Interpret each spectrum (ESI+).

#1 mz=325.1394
140.071	100	C7H10NO2+
179.118	69	C10H15N2O+
183.077	84	C8H11N2O3+
263.176	58
289.155	30
293.113	25	C14H17N2O5+ loss of CH4O
307.128	29	C15H19N2O5+ loss of H2O
307.167	33
308.113	18	C15H18NO6+ loss of NH3
325.140	59	C15H21N2O6+ precursor
Annotation: Composition C15H21N2O6+; not identified further. tR 210 s.

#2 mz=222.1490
99.044	6	C5H7O2+
106.065	5	C7H8N+
108.081	15	C7H10N+
122.096	8	C8H12N+
150.091	30	C9H12NO+ loss of C4H8O
179.107	7	C11H15O2+ loss of C2H5N
194.154	6	C12H20NO+ loss of CO
204.102	4
204.138	9	C13H18NO+ loss of H2O
222.149	100	C13H20NO2+ precursor
Annotation: Composition C13H20NO2+; not identified further. tR 211 s.

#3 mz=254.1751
114.091	3	C6H12NO+
150.091	3	C9H12NO+
194.154	3	C12H20NO+ loss of C2H4O2
218.154	17	C14H20NO+ loss of 2 H2O
222.076	2
222.149	5	C13H20NO2+ loss of CH4O
236.092	4
236.128	4
236.165	15	C14H22NO2+ loss of H2O
254.175	100	C14H24NO3+ precursor
Annotation: Composition C14H24NO3+; not identified further. tR 212 s.

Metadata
Instrument: Q Exactive
Preparation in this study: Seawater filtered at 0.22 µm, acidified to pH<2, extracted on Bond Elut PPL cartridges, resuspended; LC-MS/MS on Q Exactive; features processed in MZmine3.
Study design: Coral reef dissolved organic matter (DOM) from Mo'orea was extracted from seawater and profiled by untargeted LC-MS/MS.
Run type: standard
Method: Q Exactive LC-MS/MS, PPL extract
Title: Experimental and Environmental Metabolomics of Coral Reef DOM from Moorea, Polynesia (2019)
